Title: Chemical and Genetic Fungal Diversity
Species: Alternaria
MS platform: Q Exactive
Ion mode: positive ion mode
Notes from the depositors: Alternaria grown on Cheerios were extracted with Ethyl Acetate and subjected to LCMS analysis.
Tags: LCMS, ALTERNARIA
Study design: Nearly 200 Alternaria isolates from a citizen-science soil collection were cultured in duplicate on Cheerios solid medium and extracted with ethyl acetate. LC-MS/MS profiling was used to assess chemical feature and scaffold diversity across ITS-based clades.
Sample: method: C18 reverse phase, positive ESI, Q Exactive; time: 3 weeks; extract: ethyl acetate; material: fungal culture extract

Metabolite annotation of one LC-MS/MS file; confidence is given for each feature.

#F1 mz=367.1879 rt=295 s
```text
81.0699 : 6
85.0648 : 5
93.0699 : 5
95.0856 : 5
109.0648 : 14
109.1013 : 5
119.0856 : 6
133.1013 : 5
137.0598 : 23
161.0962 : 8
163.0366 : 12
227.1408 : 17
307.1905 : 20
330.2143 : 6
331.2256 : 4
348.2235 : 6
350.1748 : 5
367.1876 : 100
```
C21H28NaO4+; most likely C21H28O4 as [M+Na]+. No structure assigned. Confidence 0.98.
Assigned peaks: m/z 81.0699 C6H9+ | m/z 85.0648 C5H9O+ | m/z 93.0699 C7H9+ | m/z 95.0856 C7H11+ | m/z 109.0648 C7H9O+ | m/z 109.1013 C8H13+ | m/z 119.0856 C9H11+ | m/z 133.1013 C10H13+ | m/z 137.0598 C8H9O2+ | m/z 161.0962 C11H13O+ | m/z 163.0366 C7H8NaO3+ | m/z 227.1408 C14H20NaO+ | m/z 307.1905 C18H27O4+ | m/z 367.1876 C21H28NaO4+ (precursor)

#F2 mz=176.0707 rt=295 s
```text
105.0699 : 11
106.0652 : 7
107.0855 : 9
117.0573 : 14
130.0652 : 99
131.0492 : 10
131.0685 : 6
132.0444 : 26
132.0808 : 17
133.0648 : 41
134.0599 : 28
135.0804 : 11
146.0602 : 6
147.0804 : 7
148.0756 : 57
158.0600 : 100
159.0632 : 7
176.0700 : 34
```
Ion formula C10H10NO2+; adduct and structure open. Confidence 0.99.
Assigned peaks: m/z 105.0699 C8H9+ | m/z 106.0652 C7H8N+ | m/z 117.0573 C8H7N+• | m/z 130.0652 C9H8N+ | m/z 131.0492 C9H7O+ | m/z 132.0444 C8H6NO+ | m/z 132.0808 C9H10N+ | m/z 133.0648 C9H9O+ | m/z 134.0599 C8H8NO+ | m/z 146.0602 C9H8NO+ | m/z 148.0756 C9H10NO+ | m/z 158.0600 C10H8NO+ | m/z 176.0700 C10H10NO2+ (precursor)

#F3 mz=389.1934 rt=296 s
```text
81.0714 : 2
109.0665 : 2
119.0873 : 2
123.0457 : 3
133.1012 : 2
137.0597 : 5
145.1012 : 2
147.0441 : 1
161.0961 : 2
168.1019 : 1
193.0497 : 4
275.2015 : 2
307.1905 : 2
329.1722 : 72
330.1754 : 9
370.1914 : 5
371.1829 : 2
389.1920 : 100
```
C20H30NaO6+; most likely C20H30O6 as [M+Na]+. No structure assigned. Confidence 0.95.
Assigned peaks: m/z 137.0597 C8H9O2+ | m/z 193.0497 C10H9O4+ | m/z 329.1722 C18H26NaO4+ | m/z 389.1920 C20H30NaO6+ (precursor)

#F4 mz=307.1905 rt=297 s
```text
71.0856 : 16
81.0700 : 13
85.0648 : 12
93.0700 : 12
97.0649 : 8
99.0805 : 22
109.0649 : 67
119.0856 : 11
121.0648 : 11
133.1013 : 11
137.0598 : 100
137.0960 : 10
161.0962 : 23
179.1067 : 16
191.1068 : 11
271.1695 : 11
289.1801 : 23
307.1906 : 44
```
Ion formula C18H27O4+; adduct and structure open. Confidence 1.00.
Assigned peaks: m/z 71.0856 C5H11+ | m/z 81.0700 C6H9+ | m/z 85.0648 C5H9O+ | m/z 93.0700 C7H9+ | m/z 97.0649 C6H9O+ | m/z 99.0805 C6H11O+ | m/z 109.0649 C7H9O+ | m/z 119.0856 C9H11+ | m/z 121.0648 C8H9O+ | m/z 133.1013 C10H13+ | m/z 137.0598 C8H9O2+ | m/z 137.0960 C9H13O+ | m/z 161.0962 C11H13O+ | m/z 179.1067 C11H15O2+ | m/z 191.1068 C12H15O2+ | m/z 271.1695 C18H23O2+ | m/z 289.1801 C18H25O3+ | m/z 307.1906 C18H27O4+ (precursor)

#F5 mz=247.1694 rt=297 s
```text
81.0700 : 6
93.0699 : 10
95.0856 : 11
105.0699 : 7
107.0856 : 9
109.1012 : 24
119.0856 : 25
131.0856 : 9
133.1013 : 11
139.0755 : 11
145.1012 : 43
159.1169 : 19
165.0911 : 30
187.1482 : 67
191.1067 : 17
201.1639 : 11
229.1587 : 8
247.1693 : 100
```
Ion formula C16H23O2+; adduct and structure open. Confidence 1.00.
Assigned peaks: m/z 81.0700 C6H9+ | m/z 93.0699 C7H9+ | m/z 95.0856 C7H11+ | m/z 105.0699 C8H9+ | m/z 107.0856 C8H11+ | m/z 109.1012 C8H13+ | m/z 119.0856 C9H11+ | m/z 131.0856 C10H11+ | m/z 133.1013 C10H13+ | m/z 139.0755 C8H11O2+ | m/z 145.1012 C11H13+ | m/z 159.1169 C12H15+ | m/z 165.0911 C10H13O2+ | m/z 187.1482 C14H19+ | m/z 191.1067 C12H15O2+ | m/z 201.1639 C15H21+ | m/z 229.1587 C16H21O+ | m/z 247.1693 C16H23O2+ (precursor)

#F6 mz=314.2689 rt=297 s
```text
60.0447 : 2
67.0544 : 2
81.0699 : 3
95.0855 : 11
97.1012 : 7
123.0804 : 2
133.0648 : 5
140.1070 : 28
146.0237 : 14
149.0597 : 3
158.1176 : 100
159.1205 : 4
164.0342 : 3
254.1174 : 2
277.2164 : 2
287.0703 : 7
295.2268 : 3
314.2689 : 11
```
C18H36NO3+; most likely C18H35NO3 as [M+H]+. No structure assigned. Confidence 0.78.
Assigned peaks: m/z 95.0855 C7H11+ | m/z 97.1012 C7H13+ | m/z 133.0648 C9H9O+ | m/z 140.1070 C8H14NO+ | m/z 158.1176 C8H16NO2+ | m/z 314.2689 C18H36NO3+ (precursor)

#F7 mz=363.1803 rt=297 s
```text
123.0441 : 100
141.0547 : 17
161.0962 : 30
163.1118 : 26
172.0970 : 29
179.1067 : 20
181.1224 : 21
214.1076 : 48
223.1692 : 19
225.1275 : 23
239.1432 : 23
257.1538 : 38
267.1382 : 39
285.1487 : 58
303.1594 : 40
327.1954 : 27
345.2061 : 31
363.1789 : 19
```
C20H27O6+; most likely C20H26O6 as [M+H]+. No structure assigned. Confidence 0.93.
Assigned peaks: m/z 123.0441 C7H7O2+ | m/z 141.0547 C7H9O3+ | m/z 161.0962 C11H13O+ | m/z 163.1118 C11H15O+ | m/z 179.1067 C11H15O2+ | m/z 181.1224 C11H17O2+ | m/z 223.1692 C14H23O2+ | m/z 225.1275 C16H17O+ | m/z 239.1432 C17H19O+ | m/z 257.1538 C17H21O2+ | m/z 267.1382 C18H19O2+ | m/z 285.1487 C18H21O3+ | m/z 303.1594 C18H23O4+ | m/z 363.1789 C20H27O6+ (precursor)

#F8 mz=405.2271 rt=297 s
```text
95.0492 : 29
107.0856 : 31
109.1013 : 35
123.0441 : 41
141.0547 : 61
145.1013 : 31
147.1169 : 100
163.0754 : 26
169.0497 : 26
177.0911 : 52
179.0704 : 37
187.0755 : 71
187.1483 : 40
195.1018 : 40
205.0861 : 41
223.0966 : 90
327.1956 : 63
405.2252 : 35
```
Ion formula C23H33O6+; adduct and structure open. Confidence 1.00.
Assigned peaks: m/z 95.0492 C6H7O+ | m/z 107.0856 C8H11+ | m/z 109.1013 C8H13+ | m/z 123.0441 C7H7O2+ | m/z 141.0547 C7H9O3+ | m/z 145.1013 C11H13+ | m/z 147.1169 C11H15+ | m/z 163.0754 C10H11O2+ | m/z 169.0497 C8H9O4+ | m/z 177.0911 C11H13O2+ | m/z 179.0704 C10H11O3+ | m/z 187.0755 C12H11O2+ | m/z 187.1483 C14H19+ | m/z 195.1018 C11H15O3+ | m/z 205.0861 C12H13O3+ | m/z 223.0966 C12H15O4+ | m/z 327.1956 C21H27O3+ | m/z 405.2252 C23H33O6+ (precursor)

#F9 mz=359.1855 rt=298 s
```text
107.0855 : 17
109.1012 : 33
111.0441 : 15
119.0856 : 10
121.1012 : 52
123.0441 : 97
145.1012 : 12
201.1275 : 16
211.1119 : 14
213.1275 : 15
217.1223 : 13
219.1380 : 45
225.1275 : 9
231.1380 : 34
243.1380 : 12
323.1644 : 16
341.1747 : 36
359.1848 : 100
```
Ion formula C21H27O5+; adduct and structure open. Confidence 1.00.
Assigned peaks: m/z 107.0855 C8H11+ | m/z 109.1012 C8H13+ | m/z 111.0441 C6H7O2+ | m/z 119.0856 C9H11+ | m/z 123.0441 C7H7O2+ | m/z 145.1012 C11H13+ | m/z 201.1275 C14H17O+ | m/z 211.1119 C15H15O+ | m/z 213.1275 C15H17O+ | m/z 217.1223 C14H17O2+ | m/z 219.1380 C14H19O2+ | m/z 225.1275 C16H17O+ | m/z 231.1380 C15H19O2+ | m/z 243.1380 C16H19O2+ | m/z 323.1644 C21H23O3+ | m/z 341.1747 C21H25O4+ | m/z 359.1848 C21H27O5+ (precursor)

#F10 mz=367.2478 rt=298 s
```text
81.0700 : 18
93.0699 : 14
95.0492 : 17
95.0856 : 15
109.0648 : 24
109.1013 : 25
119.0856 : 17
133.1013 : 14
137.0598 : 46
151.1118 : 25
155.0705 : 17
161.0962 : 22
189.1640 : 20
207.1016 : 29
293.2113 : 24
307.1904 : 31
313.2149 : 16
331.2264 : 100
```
Ion formula C21H35O5+; adduct and structure open. Confidence 1.00.
Assigned peaks: m/z 81.0700 C6H9+ | m/z 93.0699 C7H9+ | m/z 95.0492 C6H7O+ | m/z 95.0856 C7H11+ | m/z 109.0648 C7H9O+ | m/z 109.1013 C8H13+ | m/z 119.0856 C9H11+ | m/z 133.1013 C10H13+ | m/z 137.0598 C8H9O2+ | m/z 151.1118 C10H15O+ | m/z 155.0705 C8H11O3+ | m/z 161.0962 C11H13O+ | m/z 189.1640 C14H21+ | m/z 207.1016 C12H15O3+ | m/z 293.2113 C18H29O3+ | m/z 307.1904 C18H27O4+ | m/z 331.2264 C21H31O3+

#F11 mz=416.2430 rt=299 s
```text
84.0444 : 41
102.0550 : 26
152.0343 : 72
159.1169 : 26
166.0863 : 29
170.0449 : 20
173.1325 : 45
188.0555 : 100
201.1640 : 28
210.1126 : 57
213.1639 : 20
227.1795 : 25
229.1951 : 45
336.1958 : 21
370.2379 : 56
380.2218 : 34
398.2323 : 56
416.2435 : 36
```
Ion formula C24H34NO5+; adduct and structure open. Confidence 1.00.
Assigned peaks: m/z 84.0444 C4H6NO+ | m/z 102.0550 C4H8NO2+ | m/z 152.0343 C7H6NO3+ | m/z 159.1169 C12H15+ | m/z 166.0863 C9H12NO2+ | m/z 170.0449 C7H8NO4+ | m/z 173.1325 C13H17+ | m/z 188.0555 C7H10NO5+ | m/z 201.1640 C15H21+ | m/z 210.1126 C11H16NO3+ | m/z 213.1639 C16H21+ | m/z 227.1795 C17H23+ | m/z 229.1951 C17H25+ | m/z 336.1958 C22H26NO2+ | m/z 370.2379 C23H32NO3+ | m/z 380.2218 C24H30NO3+ | m/z 398.2323 C24H32NO4+ | m/z 416.2435 C24H34NO5+ (precursor)

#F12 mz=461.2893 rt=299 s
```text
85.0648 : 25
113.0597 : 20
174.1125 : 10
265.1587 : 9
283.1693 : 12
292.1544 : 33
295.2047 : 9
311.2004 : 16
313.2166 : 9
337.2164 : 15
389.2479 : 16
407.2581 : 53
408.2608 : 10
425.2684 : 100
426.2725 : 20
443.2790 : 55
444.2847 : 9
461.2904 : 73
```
Ion formula C27H41O6+; adduct and structure open. Confidence 0.99.
Assigned peaks: m/z 85.0648 C5H9O+ | m/z 113.0597 C6H9O2+ | m/z 283.1693 C19H23O2+ | m/z 295.2047 C21H27O+ | m/z 311.2004 C21H27O2+ | m/z 313.2166 C21H29O2+ | m/z 389.2479 C27H33O2+ | m/z 407.2581 C27H35O3+ | m/z 425.2684 C27H37O4+ | m/z 443.2790 C27H39O5+ | m/z 461.2904 C27H41O6+ (precursor)

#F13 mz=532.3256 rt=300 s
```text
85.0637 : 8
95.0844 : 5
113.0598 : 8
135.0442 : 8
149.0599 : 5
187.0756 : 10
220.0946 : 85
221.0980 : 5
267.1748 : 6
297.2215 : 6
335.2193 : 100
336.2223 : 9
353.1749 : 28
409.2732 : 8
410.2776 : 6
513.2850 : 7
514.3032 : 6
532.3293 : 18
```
Not annotated.

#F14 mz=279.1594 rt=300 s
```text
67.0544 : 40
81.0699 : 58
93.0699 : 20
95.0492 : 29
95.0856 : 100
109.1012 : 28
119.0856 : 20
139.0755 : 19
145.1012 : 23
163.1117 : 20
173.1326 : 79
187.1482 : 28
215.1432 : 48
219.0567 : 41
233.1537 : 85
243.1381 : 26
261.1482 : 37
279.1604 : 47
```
Ion formula C16H23O4+; adduct and structure open. Confidence 1.00.
Assigned peaks: m/z 67.0544 C5H7+ | m/z 81.0699 C6H9+ | m/z 93.0699 C7H9+ | m/z 95.0492 C6H7O+ | m/z 95.0856 C7H11+ | m/z 109.1012 C8H13+ | m/z 119.0856 C9H11+ | m/z 139.0755 C8H11O2+ | m/z 145.1012 C11H13+ | m/z 163.1117 C11H15O+ | m/z 173.1326 C13H17+ | m/z 187.1482 C14H19+ | m/z 215.1432 C15H19O+ | m/z 233.1537 C15H21O2+ | m/z 243.1381 C16H19O2+ | m/z 261.1482 C16H21O3+ | m/z 279.1604 C16H23O4+ (precursor)

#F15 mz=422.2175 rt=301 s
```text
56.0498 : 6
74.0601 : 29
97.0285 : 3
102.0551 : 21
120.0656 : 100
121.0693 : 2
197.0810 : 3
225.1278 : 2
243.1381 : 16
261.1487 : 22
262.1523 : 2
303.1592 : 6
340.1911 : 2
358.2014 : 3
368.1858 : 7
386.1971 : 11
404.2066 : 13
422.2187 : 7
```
C22H32NO7+; most likely C22H31NO7 as [M+H]+. No structure assigned. Likely class: Carboxylic acids and derivatives. Confidence 0.89.
Assigned peaks: m/z 56.0498 C3H6N+ | m/z 74.0601 C3H8NO+ | m/z 102.0551 C4H8NO2+ | m/z 120.0656 C4H10NO3+ | m/z 243.1381 C16H19O2+ | m/z 261.1487 C16H21O3+ | m/z 303.1592 C18H23O4+ | m/z 368.1858 C22H26NO4+ | m/z 386.1971 C22H28NO5+ | m/z 404.2066 C22H30NO6+ | m/z 422.2187 C22H32NO7+ (precursor)

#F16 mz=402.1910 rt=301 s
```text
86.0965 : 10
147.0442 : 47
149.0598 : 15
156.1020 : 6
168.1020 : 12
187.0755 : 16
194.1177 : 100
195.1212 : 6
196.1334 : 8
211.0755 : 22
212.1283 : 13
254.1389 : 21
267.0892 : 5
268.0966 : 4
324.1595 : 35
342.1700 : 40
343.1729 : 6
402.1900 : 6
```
Ion formula C22H28NO6+; adduct and structure open. Confidence 0.96.
Assigned peaks: m/z 86.0965 C5H12N+ | m/z 147.0442 C9H7O2+ | m/z 149.0598 C9H9O2+ | m/z 156.1020 C8H14NO2+ | m/z 168.1020 C9H14NO2+ | m/z 187.0755 C12H11O2+ | m/z 194.1177 C11H16NO2+ | m/z 196.1334 C11H18NO2+ | m/z 211.0755 C14H11O2+ | m/z 212.1283 C11H18NO3+ | m/z 254.1389 C13H20NO4+ | m/z 268.0966 C16H14NO3+ | m/z 324.1595 C20H22NO3+ | m/z 342.1700 C20H24NO4+ | m/z 402.1900 C22H28NO6+ (precursor)

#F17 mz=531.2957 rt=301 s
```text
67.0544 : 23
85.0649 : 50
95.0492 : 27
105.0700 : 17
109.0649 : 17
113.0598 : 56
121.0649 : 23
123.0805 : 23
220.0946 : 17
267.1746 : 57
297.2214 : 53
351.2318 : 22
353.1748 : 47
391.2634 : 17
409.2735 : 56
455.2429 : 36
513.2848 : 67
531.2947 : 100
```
Ion formula C30H43O8+; adduct and structure open. Confidence 0.98.
Assigned peaks: m/z 67.0544 C5H7+ | m/z 85.0649 C5H9O+ | m/z 95.0492 C6H7O+ | m/z 105.0700 C8H9+ | m/z 109.0649 C7H9O+ | m/z 113.0598 C6H9O2+ | m/z 121.0649 C8H9O+ | m/z 123.0805 C8H11O+ | m/z 267.1746 C19H23O+ | m/z 297.2214 C21H29O+ | m/z 351.2318 C24H31O2+ | m/z 353.1748 C22H25O4+ | m/z 391.2634 C27H35O2+ | m/z 409.2735 C27H37O3+ | m/z 455.2429 C27H35O6+ | m/z 513.2848 C30H41O7+ | m/z 531.2947 C30H43O8+ (precursor)

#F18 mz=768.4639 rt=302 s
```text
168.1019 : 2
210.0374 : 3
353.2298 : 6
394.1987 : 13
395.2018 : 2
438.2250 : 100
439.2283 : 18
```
Unassigned.

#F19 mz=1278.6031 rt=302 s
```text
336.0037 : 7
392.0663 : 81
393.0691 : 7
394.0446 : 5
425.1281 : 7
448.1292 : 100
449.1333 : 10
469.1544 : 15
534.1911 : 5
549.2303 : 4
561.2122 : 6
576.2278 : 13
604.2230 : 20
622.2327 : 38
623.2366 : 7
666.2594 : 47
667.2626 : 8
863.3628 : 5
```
Unknown.

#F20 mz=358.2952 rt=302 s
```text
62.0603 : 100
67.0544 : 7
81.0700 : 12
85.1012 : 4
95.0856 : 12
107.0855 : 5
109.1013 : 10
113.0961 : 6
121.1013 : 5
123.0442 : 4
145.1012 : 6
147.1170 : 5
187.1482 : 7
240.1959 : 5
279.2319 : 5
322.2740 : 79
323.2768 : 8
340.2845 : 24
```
Ion formula C20H40NO4+; adduct and structure open. Confidence 0.99.
Assigned peaks: m/z 62.0603 C2H8NO+ | m/z 67.0544 C5H7+ | m/z 81.0700 C6H9+ | m/z 85.1012 C6H13+ | m/z 95.0856 C7H11+ | m/z 107.0855 C8H11+ | m/z 109.1013 C8H13+ | m/z 113.0961 C7H13O+ | m/z 123.0442 C7H7O2+ | m/z 145.1012 C11H13+ | m/z 147.1170 C11H15+ | m/z 187.1482 C14H19+ | m/z 240.1959 C14H26NO2+ | m/z 279.2319 C18H31O2+ | m/z 322.2740 C20H36NO2+ | m/z 340.2845 C20H38NO3+

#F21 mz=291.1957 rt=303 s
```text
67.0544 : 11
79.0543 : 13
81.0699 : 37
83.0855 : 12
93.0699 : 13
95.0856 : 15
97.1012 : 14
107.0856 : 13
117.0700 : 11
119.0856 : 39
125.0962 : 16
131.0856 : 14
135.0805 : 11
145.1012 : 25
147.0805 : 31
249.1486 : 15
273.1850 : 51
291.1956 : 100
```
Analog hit: FA 18:2;O3 | [M+H-2H2O]+ | delta -2.0157 | -H2. Ion formula C18H27O3+. The scaffold is a hypothesis.
Assigned peaks: m/z 67.0544 C5H7+ | m/z 79.0543 C6H7+ | m/z 81.0699 C6H9+ | m/z 83.0855 C6H11+ | m/z 93.0699 C7H9+ | m/z 95.0856 C7H11+ | m/z 97.1012 C7H13+ | m/z 107.0856 C8H11+ | m/z 117.0700 C9H9+ | m/z 119.0856 C9H11+ | m/z 125.0962 C8H13O+ | m/z 131.0856 C10H11+ | m/z 135.0805 C9H11O+ | m/z 145.1012 C11H13+ | m/z 147.0805 C10H11O+ | m/z 273.1850 C18H25O2+ | m/z 291.1956 C18H27O3+ (precursor)

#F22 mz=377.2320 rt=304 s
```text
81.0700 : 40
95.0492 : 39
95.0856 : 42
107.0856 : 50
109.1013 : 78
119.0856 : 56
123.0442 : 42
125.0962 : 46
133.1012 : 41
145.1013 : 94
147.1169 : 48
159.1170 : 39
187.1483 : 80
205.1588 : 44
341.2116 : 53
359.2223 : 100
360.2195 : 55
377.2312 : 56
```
Ion formula C22H33O5+; adduct and structure open. Likely class: Prenol lipids. Confidence 1.00.
Assigned peaks: m/z 81.0700 C6H9+ | m/z 95.0492 C6H7O+ | m/z 95.0856 C7H11+ | m/z 107.0856 C8H11+ | m/z 109.1013 C8H13+ | m/z 119.0856 C9H11+ | m/z 123.0442 C7H7O2+ | m/z 125.0962 C8H13O+ | m/z 133.1012 C10H13+ | m/z 145.1013 C11H13+ | m/z 147.1169 C11H15+ | m/z 159.1170 C12H15+ | m/z 187.1483 C14H19+ | m/z 205.1588 C14H21O+ | m/z 341.2116 C22H29O3+ | m/z 359.2223 C22H31O4+ | m/z 377.2312 C22H33O5+ (precursor)

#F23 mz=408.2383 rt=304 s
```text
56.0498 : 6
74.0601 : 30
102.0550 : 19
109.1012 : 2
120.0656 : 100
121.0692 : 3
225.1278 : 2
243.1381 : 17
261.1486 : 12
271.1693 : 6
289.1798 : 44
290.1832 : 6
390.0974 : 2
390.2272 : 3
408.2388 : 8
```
C22H34NO6+; most likely C22H33NO6 as [M+H]+. No structure assigned. Confidence 0.94.
Assigned peaks: m/z 56.0498 C3H6N+ | m/z 74.0601 C3H8NO+ | m/z 102.0550 C4H8NO2+ | m/z 120.0656 C4H10NO3+ | m/z 243.1381 C16H19O2+ | m/z 261.1486 C16H21O3+ | m/z 271.1693 C18H23O2+ | m/z 289.1798 C18H25O3+ | m/z 408.2388 C22H34NO6+ (precursor)

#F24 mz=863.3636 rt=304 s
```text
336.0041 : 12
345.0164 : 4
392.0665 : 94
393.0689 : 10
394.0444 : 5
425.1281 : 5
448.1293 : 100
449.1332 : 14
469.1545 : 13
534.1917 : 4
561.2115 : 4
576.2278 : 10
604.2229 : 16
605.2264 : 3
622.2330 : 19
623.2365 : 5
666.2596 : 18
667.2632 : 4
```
Unassigned.

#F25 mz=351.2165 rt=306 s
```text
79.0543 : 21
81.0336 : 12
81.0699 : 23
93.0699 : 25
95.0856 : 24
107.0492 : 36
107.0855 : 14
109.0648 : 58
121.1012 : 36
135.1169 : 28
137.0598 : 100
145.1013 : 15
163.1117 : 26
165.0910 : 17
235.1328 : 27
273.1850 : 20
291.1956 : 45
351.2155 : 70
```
Ion formula C20H31O5+; adduct and structure open. Confidence 1.00.
Assigned peaks: m/z 79.0543 C6H7+ | m/z 81.0336 C5H5O+ | m/z 81.0699 C6H9+ | m/z 93.0699 C7H9+ | m/z 95.0856 C7H11+ | m/z 107.0492 C7H7O+ | m/z 107.0855 C8H11+ | m/z 109.0648 C7H9O+ | m/z 135.1169 C10H15+ | m/z 137.0598 C8H9O2+ | m/z 145.1013 C11H13+ | m/z 163.1117 C11H15O+ | m/z 165.0910 C10H13O2+ | m/z 235.1328 C14H19O3+ | m/z 273.1850 C18H25O2+ | m/z 291.1956 C18H27O3+ | m/z 351.2155 C20H31O5+ (precursor)

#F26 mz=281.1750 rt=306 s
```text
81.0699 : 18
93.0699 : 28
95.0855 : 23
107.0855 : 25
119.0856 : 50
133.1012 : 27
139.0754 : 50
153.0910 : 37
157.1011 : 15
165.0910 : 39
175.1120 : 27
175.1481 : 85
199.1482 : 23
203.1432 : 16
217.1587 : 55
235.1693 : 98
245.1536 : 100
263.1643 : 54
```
Ion formula C16H25O4+; adduct and structure open. Confidence 1.00.
Assigned peaks: m/z 81.0699 C6H9+ | m/z 93.0699 C7H9+ | m/z 95.0855 C7H11+ | m/z 107.0855 C8H11+ | m/z 119.0856 C9H11+ | m/z 133.1012 C10H13+ | m/z 139.0754 C8H11O2+ | m/z 153.0910 C9H13O2+ | m/z 165.0910 C10H13O2+ | m/z 175.1120 C12H15O+ | m/z 175.1481 C13H19+ | m/z 199.1482 C15H19+ | m/z 203.1432 C14H19O+ | m/z 217.1587 C15H21O+ | m/z 235.1693 C15H23O2+ | m/z 245.1536 C16H21O2+ | m/z 263.1643 C16H23O3+

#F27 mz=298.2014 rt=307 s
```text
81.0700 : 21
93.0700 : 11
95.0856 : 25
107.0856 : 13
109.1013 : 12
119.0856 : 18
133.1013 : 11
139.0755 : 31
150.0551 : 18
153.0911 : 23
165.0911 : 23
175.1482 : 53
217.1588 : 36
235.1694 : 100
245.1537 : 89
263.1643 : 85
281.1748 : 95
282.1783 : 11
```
C16H28NO4+; most likely C16H24O4 as [M+NH4]+. No structure assigned. Confidence 0.99.
Assigned peaks: m/z 81.0700 C6H9+ | m/z 93.0700 C7H9+ | m/z 95.0856 C7H11+ | m/z 107.0856 C8H11+ | m/z 109.1013 C8H13+ | m/z 119.0856 C9H11+ | m/z 133.1013 C10H13+ | m/z 139.0755 C8H11O2+ | m/z 150.0551 C8H8NO2+ | m/z 153.0911 C9H13O2+ | m/z 165.0911 C10H13O2+ | m/z 175.1482 C13H19+ | m/z 217.1588 C15H21O+ | m/z 235.1694 C15H23O2+ | m/z 245.1537 C16H21O2+ | m/z 263.1643 C16H23O3+ | m/z 281.1748 C16H25O4+

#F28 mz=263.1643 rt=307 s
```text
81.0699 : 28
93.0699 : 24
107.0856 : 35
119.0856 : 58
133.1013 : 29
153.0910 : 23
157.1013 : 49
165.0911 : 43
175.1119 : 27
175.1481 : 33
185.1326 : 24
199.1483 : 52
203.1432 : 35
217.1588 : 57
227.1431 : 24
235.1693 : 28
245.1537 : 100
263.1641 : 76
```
Ion formula C16H23O3+; adduct and structure open. Confidence 1.00.
Assigned peaks: m/z 81.0699 C6H9+ | m/z 93.0699 C7H9+ | m/z 107.0856 C8H11+ | m/z 119.0856 C9H11+ | m/z 133.1013 C10H13+ | m/z 153.0910 C9H13O2+ | m/z 157.1013 C12H13+ | m/z 165.0911 C10H13O2+ | m/z 175.1119 C12H15O+ | m/z 175.1481 C13H19+ | m/z 185.1326 C14H17+ | m/z 199.1483 C15H19+ | m/z 203.1432 C14H19O+ | m/z 217.1588 C15H21O+ | m/z 227.1431 C16H19O+ | m/z 235.1693 C15H23O2+ | m/z 245.1537 C16H21O2+ | m/z 263.1641 C16H23O3+ (precursor)

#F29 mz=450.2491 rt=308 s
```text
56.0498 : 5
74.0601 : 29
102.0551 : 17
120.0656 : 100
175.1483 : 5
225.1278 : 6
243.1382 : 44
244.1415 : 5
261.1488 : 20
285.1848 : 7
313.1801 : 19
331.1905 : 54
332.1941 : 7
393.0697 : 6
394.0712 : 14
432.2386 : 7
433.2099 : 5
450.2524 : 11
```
C24H36NO7+; most likely C24H35NO7 as [M+H]+. No structure assigned. Confidence 0.93.
Assigned peaks: m/z 56.0498 C3H6N+ | m/z 74.0601 C3H8NO+ | m/z 102.0551 C4H8NO2+ | m/z 120.0656 C4H10NO3+ | m/z 175.1483 C13H19+ | m/z 225.1278 C16H17O+ | m/z 243.1382 C16H19O2+ | m/z 261.1488 C16H21O3+ | m/z 285.1848 C19H25O2+ | m/z 313.1801 C20H25O3+ | m/z 331.1905 C20H27O4+ | m/z 432.2386 C24H34NO6+ | m/z 450.2524 C24H36NO7+ (precursor)
